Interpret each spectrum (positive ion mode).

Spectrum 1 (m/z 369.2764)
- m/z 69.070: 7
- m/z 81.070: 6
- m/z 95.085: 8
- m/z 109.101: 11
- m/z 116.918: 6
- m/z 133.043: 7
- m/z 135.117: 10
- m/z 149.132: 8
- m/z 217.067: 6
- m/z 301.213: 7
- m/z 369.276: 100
Ion formula C23H38NaO2+; adduct and structure open. Another ion of the same compound would help confirm this. (p = 0.97). Retention time: 493 s.
Peak formulas, by exact mass: 69.070 = C5H9+; 81.070 = C6H9+; 95.085 = C7H11+; 109.101 = C8H13+; 135.117 = C10H15+; 149.132 = C11H17+; 369.276 = C23H38NaO2+ (precursor)

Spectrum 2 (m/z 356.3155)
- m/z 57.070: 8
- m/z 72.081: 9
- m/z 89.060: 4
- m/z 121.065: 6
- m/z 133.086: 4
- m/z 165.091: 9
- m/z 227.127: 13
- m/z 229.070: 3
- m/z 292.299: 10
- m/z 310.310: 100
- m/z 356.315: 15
Ion C21H42NO3+, likely [M+H]+ of C21H41NO3; structure open. (p = 0.95). Retention time: 390 s.
Peak formulas, by exact mass: 57.070 = C4H9+; 72.081 = C4H10N+; 121.065 = C8H9O+; 165.091 = C10H13O2+; 292.299 = C20H38N+; 310.310 = C20H40NO+; 356.315 = C21H42NO3+ (precursor)

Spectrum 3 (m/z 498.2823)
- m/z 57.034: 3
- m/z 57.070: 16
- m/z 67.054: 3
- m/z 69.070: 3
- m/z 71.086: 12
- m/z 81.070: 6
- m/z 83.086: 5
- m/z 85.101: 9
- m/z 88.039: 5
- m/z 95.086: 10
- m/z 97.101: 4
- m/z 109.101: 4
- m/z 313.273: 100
Ion formula C22H45NO9P+; adduct and structure open. (p = 1.00). Retention time: 359 s.
Peak formulas, by exact mass: 57.070 = C4H9+; 71.086 = C5H11+; 81.070 = C6H9+; 83.086 = C6H11+; 85.101 = C6H13+; 88.039 = C3H6NO2+; 95.086 = C7H11+; 109.101 = C8H13+; 313.273 = C19H37O3+

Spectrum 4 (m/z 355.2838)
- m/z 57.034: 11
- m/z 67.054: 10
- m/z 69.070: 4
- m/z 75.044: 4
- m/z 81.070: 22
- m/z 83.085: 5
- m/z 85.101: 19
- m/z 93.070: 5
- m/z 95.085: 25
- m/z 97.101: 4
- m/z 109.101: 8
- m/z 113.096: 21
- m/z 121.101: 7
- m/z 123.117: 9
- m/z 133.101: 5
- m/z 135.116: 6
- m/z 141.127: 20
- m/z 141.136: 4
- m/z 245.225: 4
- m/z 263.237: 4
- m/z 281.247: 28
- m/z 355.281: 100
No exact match. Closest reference: MG 16:1 ([M+H-H2O]+ 311.2581), shifted by +44.0262 (+C2H4O). 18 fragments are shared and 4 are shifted. That gives C21H39O4+. The formula is firmer than the structure. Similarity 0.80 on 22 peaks. Retention time: 405 s.
Peak formulas, by exact mass: 57.034 = C3H5O+; 67.054 = C5H7+; 69.070 = C5H9+; 81.070 = C6H9+; 83.085 = C6H11+; 85.101 = C6H13+; 93.070 = C7H9+; 95.085 = C7H11+; 97.101 = C7H13+; 109.101 = C8H13+; 113.096 = C7H13O+; 121.101 = C9H13+; 123.117 = C9H15+; 135.116 = C10H15+; 141.127 = C9H17O+; 263.237 = C18H31O+; 281.247 = C18H33O2+; 355.281 = C21H39O4+ (precursor)

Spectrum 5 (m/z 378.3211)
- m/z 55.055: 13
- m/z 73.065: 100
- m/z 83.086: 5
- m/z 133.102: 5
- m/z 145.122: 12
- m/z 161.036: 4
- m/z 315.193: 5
Ion formula C20H44NO5+; adduct and structure open. (p = 0.98). Retention time: 365 s.
Structure candidates, most likely first: 1,6,11,16,21-pentaoxacyclopentacosane, C1CCOCCCCOCCCCOCCCCOCCCCOC1 as [M+NH4]+: 0.49; 4-[4-[4-[4-(4-aminobutoxy)butoxy]butoxy]butoxy]butan-1-ol, NCCCCOCCCCOCCCCOCCCCOCCCCO as [M+H]+: 0.06; other: 0.45
Peak formulas, by exact mass: 55.055 = C4H7+; 73.065 = C4H9O+; 83.086 = C6H11+; 133.102 = C10H13+; 145.122 = C8H17O2+

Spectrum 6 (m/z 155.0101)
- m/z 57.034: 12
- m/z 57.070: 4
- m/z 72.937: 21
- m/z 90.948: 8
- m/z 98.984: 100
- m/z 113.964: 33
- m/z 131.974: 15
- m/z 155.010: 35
Ion formula C3H8O5P+; adduct and structure open. (p = 0.93). Retention time: 419 s.
Structure candidates, most likely first: Glycerol 3-phosphate, O=P(O)(O)OCC(O)CO as [M+H-H2O]+: 0.30; glycerol 1,2-cyclic phosphate, O=P1(O)OCC(CO)O1 as [M+H]+: 0.03; other: 0.67
Peak formulas, by exact mass: 57.034 = C3H5O+; 98.984 = H4O4P+; 155.010 = C3H8O5P+ (precursor)

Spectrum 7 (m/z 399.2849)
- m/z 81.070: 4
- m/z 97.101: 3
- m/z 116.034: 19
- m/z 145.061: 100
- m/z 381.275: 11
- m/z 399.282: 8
Ion formula C21H39N2O5+; adduct and structure open. (p = 0.92). Retention time: 364 s.
Peak formulas, by exact mass: 116.034 = C4H6NO3+; 145.061 = C5H9N2O3+; 381.275 = C21H37N2O4+; 399.282 = C21H39N2O5+ (precursor)

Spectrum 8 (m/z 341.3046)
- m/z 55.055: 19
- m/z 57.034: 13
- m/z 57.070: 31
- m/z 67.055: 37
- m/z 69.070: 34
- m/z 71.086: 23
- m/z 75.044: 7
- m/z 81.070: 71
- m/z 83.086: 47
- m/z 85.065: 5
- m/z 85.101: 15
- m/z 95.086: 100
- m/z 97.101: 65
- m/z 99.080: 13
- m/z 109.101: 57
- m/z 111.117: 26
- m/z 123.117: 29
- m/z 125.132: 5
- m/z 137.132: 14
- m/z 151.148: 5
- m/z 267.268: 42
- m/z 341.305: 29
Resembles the [M+H-H2O]+ spectrum of MG 16:1 (m/z 311.2581); the precursor differs by +C2H6. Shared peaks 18, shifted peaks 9. That gives C21H41O3+. The link is tentative. Retention time: 420 s.
Peak formulas, by exact mass: 55.055 = C4H7+; 57.034 = C3H5O+; 57.070 = C4H9+; 67.055 = C5H7+; 69.070 = C5H9+; 71.086 = C5H11+; 81.070 = C6H9+; 83.086 = C6H11+; 85.065 = C5H9O+; 85.101 = C6H13+; 95.086 = C7H11+; 97.101 = C7H13+; 99.080 = C6H11O+; 109.101 = C8H13+; 111.117 = C8H15+; 123.117 = C9H15+; 125.132 = C9H17+; 137.132 = C10H17+; 151.148 = C11H19+; 267.268 = C18H35O+; 341.305 = C21H41O3+ (precursor)

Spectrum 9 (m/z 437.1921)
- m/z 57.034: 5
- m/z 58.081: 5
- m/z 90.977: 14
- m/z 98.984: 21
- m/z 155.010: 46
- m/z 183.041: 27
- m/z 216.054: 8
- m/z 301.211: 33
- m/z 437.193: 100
Unknown. Retention time: 500 s.

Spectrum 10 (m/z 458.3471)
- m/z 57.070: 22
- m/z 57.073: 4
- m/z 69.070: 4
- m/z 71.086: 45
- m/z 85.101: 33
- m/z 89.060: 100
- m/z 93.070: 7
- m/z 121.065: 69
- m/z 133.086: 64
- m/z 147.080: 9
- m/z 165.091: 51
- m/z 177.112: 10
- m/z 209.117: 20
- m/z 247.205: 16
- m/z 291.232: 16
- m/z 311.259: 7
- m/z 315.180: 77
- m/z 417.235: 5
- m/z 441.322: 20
Ion formula C25H48NO6+; adduct and structure open. Class: Benzene and substituted derivatives. (p = 1.00). Retention time: 417 s.
Peak formulas, by exact mass: 57.070 = C4H9+; 71.086 = C5H11+; 85.101 = C6H13+; 93.070 = C7H9+; 121.065 = C8H9O+; 147.080 = C10H11O+; 165.091 = C10H13O2+; 209.117 = C12H17O3+; 247.205 = C17H27O+; 315.180 = C16H27O6+; 441.322 = C25H45O6+

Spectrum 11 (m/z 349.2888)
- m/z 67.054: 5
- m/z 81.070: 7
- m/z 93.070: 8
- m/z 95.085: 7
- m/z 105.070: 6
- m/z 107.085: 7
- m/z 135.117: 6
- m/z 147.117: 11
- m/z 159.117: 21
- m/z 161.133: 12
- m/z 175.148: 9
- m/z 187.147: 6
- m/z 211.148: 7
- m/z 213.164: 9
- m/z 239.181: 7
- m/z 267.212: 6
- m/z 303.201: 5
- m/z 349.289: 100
Ion formula probably C26H37+. (p = 0.56). Retention time: 355 s.
Peak formulas, by exact mass: 67.054 = C5H7+; 81.070 = C6H9+; 93.070 = C7H9+; 95.085 = C7H11+; 105.070 = C8H9+; 107.085 = C8H11+; 135.117 = C10H15+; 147.117 = C11H15+; 159.117 = C12H15+; 161.133 = C12H17+; 175.148 = C13H19+; 211.148 = C16H19+; 213.164 = C16H21+; 349.289 = C26H37+ (precursor)

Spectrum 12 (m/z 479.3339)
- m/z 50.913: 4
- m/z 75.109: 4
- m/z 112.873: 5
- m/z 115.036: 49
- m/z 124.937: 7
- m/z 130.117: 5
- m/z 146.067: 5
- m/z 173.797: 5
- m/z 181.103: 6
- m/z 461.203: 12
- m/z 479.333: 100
Unknown. Retention time: 410 s.

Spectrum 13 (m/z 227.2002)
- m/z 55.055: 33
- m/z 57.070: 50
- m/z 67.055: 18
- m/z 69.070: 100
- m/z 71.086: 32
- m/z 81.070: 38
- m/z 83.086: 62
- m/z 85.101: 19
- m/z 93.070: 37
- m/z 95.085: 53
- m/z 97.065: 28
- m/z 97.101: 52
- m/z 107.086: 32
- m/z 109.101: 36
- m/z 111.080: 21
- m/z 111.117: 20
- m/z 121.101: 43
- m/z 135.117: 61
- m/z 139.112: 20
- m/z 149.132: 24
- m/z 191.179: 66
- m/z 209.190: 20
Ion formula C14H27O2+; adduct and structure open. (p = 1.00). Retention time: 420 s.
Peak formulas, by exact mass: 55.055 = C4H7+; 57.070 = C4H9+; 67.055 = C5H7+; 69.070 = C5H9+; 71.086 = C5H11+; 81.070 = C6H9+; 83.086 = C6H11+; 85.101 = C6H13+; 93.070 = C7H9+; 95.085 = C7H11+; 97.065 = C6H9O+; 97.101 = C7H13+; 107.086 = C8H11+; 109.101 = C8H13+; 111.080 = C7H11O+; 111.117 = C8H15+; 121.101 = C9H13+; 139.112 = C9H15O+; 149.132 = C11H17+; 191.179 = C14H23+; 209.190 = C14H25O+

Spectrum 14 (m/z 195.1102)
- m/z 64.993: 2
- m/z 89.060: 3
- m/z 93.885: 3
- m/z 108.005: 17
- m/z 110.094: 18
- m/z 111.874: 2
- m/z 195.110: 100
Ion C8H16N2NaO2+, likely [M+Na]+ of C8H16N2O2; structure open. (p = 0.96). Retention time: 703 s.
Peak formulas, by exact mass: 108.005 = C3H3NNaO2+; 110.094 = C5H13NNa+; 195.110 = C8H16N2NaO2+ (precursor)

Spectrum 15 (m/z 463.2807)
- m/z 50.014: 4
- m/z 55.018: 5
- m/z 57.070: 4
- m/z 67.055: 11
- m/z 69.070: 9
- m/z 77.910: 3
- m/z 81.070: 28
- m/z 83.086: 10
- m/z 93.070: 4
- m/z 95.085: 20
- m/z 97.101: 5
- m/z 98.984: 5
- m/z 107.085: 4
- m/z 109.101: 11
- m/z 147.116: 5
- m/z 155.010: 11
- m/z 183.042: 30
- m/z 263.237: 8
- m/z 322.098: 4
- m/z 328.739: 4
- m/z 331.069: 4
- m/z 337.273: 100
Ion C23H44O7P+, likely [M+H]+ of C23H43O7P; structure open. (p = 0.96). Retention time: 429 s.
Structure candidates for C23H43O7P [M+H]+, most likely first: CCCCCC=CCC=CCCCCCCCC(=O)OCC(O)COP(=O)(O)OCC: 0.50; CCCCCC=CCC=CCCCCCCCC(=O)OC(CO)COP(=O)(O)OCC (in silico): 0.03; other: 0.47
Peak formulas, by exact mass: 55.018 = C3H3O+; 57.070 = C4H9+; 67.055 = C5H7+; 69.070 = C5H9+; 81.070 = C6H9+; 83.086 = C6H11+; 93.070 = C7H9+; 95.085 = C7H11+; 97.101 = C7H13+; 98.984 = H4O4P+; 107.085 = C8H11+; 109.101 = C8H13+; 147.116 = C11H15+; 155.010 = C3H8O5P+; 183.042 = C5H12O5P+; 263.237 = C18H31O+; 337.273 = C21H37O3+

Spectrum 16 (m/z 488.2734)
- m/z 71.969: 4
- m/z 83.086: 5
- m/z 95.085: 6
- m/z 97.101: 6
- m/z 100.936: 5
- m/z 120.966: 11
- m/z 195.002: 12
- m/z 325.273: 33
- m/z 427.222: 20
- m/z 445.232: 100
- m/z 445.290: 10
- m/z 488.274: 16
Ion C22H44NNaO7P+, likely [M+Na]+ of C22H44NO7P; structure open. (p = 0.97). Retention time: 373 s.
Peak formulas, by exact mass: 83.086 = C6H11+; 95.085 = C7H11+; 97.101 = C7H13+; 195.002 = C3H9NaO6P+; 325.273 = C20H37O3+; 427.222 = C20H37NaO6P+; 445.232 = C20H39NaO7P+; 488.274 = C22H44NNaO7P+ (precursor)

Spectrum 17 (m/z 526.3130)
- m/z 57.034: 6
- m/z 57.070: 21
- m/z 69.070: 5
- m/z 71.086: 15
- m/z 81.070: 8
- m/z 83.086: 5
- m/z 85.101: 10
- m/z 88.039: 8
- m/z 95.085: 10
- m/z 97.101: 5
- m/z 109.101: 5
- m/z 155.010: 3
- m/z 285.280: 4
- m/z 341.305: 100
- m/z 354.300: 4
Ion formula C24H49NO9P+; adduct and structure open. Class: Glycerophospholipids. (p = 1.00). Retention time: 398 s.
Peak formulas, by exact mass: 57.034 = C3H5O+; 57.070 = C4H9+; 69.070 = C5H9+; 71.086 = C5H11+; 81.070 = C6H9+; 83.086 = C6H11+; 85.101 = C6H13+; 88.039 = C3H6NO2+; 95.085 = C7H11+; 97.101 = C7H13+; 109.101 = C8H13+; 341.305 = C21H41O3+; 354.300 = C21H40NO3+

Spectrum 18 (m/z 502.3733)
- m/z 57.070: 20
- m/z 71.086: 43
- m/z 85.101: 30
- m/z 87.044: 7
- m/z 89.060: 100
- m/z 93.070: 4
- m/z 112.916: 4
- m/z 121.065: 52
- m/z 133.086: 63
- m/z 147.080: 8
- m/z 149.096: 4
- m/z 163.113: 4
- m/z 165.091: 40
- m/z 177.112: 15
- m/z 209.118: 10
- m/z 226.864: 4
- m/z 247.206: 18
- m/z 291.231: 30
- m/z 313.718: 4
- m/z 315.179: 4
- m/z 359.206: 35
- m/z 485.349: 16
Ion formula C27H52NO7+; adduct and structure open. (p = 1.00). Retention time: 416 s.
Peak formulas, by exact mass: 57.070 = C4H9+; 71.086 = C5H11+; 85.101 = C6H13+; 87.044 = C4H7O2+; 93.070 = C7H9+; 121.065 = C8H9O+; 147.080 = C10H11O+; 149.096 = C10H13O+; 165.091 = C10H13O2+; 209.118 = C12H17O3+; 247.206 = C17H27O+; 315.179 = C16H27O6+; 359.206 = C18H31O7+

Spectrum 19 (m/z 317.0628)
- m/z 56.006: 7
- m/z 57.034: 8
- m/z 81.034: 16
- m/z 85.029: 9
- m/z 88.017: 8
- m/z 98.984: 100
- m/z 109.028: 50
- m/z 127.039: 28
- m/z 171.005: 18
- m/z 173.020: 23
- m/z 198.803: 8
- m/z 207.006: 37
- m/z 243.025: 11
Ion formula C9H18O10P+; adduct and structure open. (p = 1.00). Retention time: 398 s.
Peak formulas, by exact mass: 57.034 = C3H5O+; 81.034 = C5H5O+; 85.029 = C4H5O2+; 98.984 = H4O4P+; 109.028 = C6H5O2+; 127.039 = C6H7O3+; 171.005 = C3H8O6P+; 173.020 = C3H10O6P+; 207.006 = C6H8O6P+; 243.025 = C6H12O8P+

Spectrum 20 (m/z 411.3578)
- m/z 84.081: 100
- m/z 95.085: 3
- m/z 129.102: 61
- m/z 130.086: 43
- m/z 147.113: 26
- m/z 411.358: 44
Ion C24H47N2O3+, likely [M+H]+ of C24H46N2O3; structure open. (p = 1.00). Retention time: 379 s.
Peak formulas, by exact mass: 84.081 = C5H10N+; 129.102 = C6H13N2O+; 130.086 = C6H12NO2+; 147.113 = C6H15N2O2+; 411.358 = C24H47N2O3+ (precursor)

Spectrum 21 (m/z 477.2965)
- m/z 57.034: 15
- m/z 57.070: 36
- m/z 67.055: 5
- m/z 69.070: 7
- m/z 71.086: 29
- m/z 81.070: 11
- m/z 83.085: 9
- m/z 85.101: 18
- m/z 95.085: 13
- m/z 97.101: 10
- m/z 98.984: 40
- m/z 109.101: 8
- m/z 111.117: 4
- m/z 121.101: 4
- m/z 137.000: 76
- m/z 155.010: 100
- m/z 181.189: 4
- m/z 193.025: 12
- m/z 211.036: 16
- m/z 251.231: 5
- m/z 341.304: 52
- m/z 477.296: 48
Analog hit: LPA 18:0 | [M+Na]+ | delta +16.0313 | +CH4. (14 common, 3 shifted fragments) Ion C22H47NaO7P+, neutral C22H47O7P. The formula is firmer than the structure. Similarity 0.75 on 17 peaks. Retention time: 430 s.
Peak formulas, by exact mass: 57.034 = C3H5O+; 57.070 = C4H9+; 67.055 = C5H7+; 69.070 = C5H9+; 71.086 = C5H11+; 81.070 = C6H9+; 83.085 = C6H11+; 85.101 = C6H13+; 95.085 = C7H11+; 97.101 = C7H13+; 109.101 = C8H13+; 111.117 = C8H15+; 341.304 = C21H41O3+; 477.296 = C22H47NaO7P+ (precursor)

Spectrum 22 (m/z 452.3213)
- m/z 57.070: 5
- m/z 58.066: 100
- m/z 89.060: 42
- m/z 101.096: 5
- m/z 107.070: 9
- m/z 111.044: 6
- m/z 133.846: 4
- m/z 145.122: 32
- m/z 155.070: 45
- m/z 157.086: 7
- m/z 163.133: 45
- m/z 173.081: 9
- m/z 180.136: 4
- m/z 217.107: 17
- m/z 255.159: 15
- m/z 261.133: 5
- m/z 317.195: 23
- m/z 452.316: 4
Ion formula C22H46NO8+; adduct and structure open. (p = 0.94). Retention time: 387 s.
Peak formulas, by exact mass: 57.070 = C4H9+; 89.060 = C4H9O2+; 101.096 = C6H13O+; 107.070 = C4H11O3+; 111.044 = C6H7O2+; 145.122 = C8H17O2+; 155.070 = C8H11O3+; 157.086 = C8H13O3+; 163.133 = C8H19O3+; 173.081 = C8H13O4+; 217.107 = C10H17O5+

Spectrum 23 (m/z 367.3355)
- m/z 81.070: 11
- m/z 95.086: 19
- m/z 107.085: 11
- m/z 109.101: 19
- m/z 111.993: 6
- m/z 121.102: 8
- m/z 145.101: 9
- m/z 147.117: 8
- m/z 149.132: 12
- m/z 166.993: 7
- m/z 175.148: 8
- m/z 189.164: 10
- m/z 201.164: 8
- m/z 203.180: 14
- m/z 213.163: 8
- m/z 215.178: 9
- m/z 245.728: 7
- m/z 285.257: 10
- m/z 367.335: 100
Ion formula C27H43+; adduct and structure open. (p = 0.92). Retention time: 481 s.
Structure candidates for C27H46O2 [M+H-2H2O]+, most likely first: 24-ketocholestanol, CC(C)C(=O)CCC(C)C1CCC2C3CCC4CC(O)CCC4(C)C3CCC12C: 0.06; 26-hydroxycholesterol, CC(CO)CCCC(C)C1CCC2C3CC=C4CC(O)CCC4(C)C3CCC12C: 0.04; other: 0.90
Peak formulas, by exact mass: 81.070 = C6H9+; 95.086 = C7H11+; 107.085 = C8H11+; 109.101 = C8H13+; 121.102 = C9H13+; 145.101 = C11H13+; 147.117 = C11H15+; 149.132 = C11H17+; 175.148 = C13H19+; 189.164 = C14H21+; 201.164 = C15H21+; 203.180 = C15H23+; 213.163 = C16H21+; 215.178 = C16H23+; 285.257 = C21H33+; 367.335 = C27H43+ (precursor)

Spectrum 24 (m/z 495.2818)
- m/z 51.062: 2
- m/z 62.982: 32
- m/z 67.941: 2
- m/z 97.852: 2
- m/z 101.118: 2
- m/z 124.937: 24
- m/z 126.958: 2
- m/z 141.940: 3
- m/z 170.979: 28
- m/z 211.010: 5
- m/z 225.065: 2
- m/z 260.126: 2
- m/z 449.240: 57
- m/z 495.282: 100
Not annotated. Retention time: 536 s.

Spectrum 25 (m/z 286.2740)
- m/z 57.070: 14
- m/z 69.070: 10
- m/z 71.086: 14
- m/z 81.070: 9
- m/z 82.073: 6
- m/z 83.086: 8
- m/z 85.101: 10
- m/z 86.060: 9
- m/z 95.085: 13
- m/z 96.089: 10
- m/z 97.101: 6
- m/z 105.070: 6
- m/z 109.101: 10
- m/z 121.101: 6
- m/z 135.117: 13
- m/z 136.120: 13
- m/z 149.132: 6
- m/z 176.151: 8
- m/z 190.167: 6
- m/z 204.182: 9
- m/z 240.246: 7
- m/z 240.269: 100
Ion C17H36NO2+, likely [M+H]+ of C17H35NO2; structure open. (p = 0.96). Retention time: 363 s.
Peak formulas, by exact mass: 57.070 = C4H9+; 69.070 = C5H9+; 71.086 = C5H11+; 81.070 = C6H9+; 83.086 = C6H11+; 85.101 = C6H13+; 86.060 = C4H8NO+; 95.085 = C7H11+; 97.101 = C7H13+; 105.070 = C8H9+; 109.101 = C8H13+; 121.101 = C9H13+; 135.117 = C10H15+; 149.132 = C11H17+; 240.269 = C16H34N+

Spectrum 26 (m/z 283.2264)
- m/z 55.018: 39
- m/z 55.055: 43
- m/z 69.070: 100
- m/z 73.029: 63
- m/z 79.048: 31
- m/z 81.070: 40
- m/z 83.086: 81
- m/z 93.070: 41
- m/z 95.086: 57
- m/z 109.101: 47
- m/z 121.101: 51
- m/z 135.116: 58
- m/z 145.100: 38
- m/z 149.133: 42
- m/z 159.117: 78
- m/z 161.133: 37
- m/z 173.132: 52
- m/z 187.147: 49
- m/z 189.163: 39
Ion formula C17H31O3+; adduct and structure open. (p = 0.97). Retention time: 373 s.
Peak formulas, by exact mass: 55.018 = C3H3O+; 55.055 = C4H7+; 69.070 = C5H9+; 73.029 = C3H5O2+; 81.070 = C6H9+; 83.086 = C6H11+; 93.070 = C7H9+; 95.086 = C7H11+; 109.101 = C8H13+; 121.101 = C9H13+; 135.116 = C10H15+; 145.100 = C11H13+; 149.133 = C11H17+; 187.147 = C14H19+; 189.163 = C14H21+

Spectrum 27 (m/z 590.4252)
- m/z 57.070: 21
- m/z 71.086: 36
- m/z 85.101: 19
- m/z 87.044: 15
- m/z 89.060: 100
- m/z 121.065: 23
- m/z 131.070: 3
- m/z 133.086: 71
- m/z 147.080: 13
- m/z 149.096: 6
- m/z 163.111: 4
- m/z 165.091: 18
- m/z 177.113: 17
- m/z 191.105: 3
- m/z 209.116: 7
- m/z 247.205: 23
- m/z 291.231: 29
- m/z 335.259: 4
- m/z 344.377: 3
Ion C31H60NO9+, likely [M+NH4]+ of C31H56O9; structure open. (p = 0.98). Retention time: 414 s.
Structure candidates for C31H56O9 [M+NH4]+, most likely first: CCCCCCCCCc1ccc(OCCOCCOCCOCCOCCOCCOCCOCCO)cc1: 0.42; CCCCCCC(C)(C)c1ccc(OCCOCCOCCOCCOCCOCCOCCOCCO)cc1: 0.07; CCC(C)CCC(CC)c1ccc(OCCOCCOCCOCCOCCOCCOCCOCCO)cc1: 0.03; other: 0.48
Peak formulas, by exact mass: 57.070 = C4H9+; 71.086 = C5H11+; 85.101 = C6H13+; 87.044 = C4H7O2+; 121.065 = C8H9O+; 147.080 = C10H11O+; 149.096 = C10H13O+; 163.111 = C11H15O+; 165.091 = C10H13O2+; 247.205 = C17H27O+; 291.231 = C19H31O2+

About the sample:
Source given for the study: environmental samples
MS platform: Q Exactive
Method: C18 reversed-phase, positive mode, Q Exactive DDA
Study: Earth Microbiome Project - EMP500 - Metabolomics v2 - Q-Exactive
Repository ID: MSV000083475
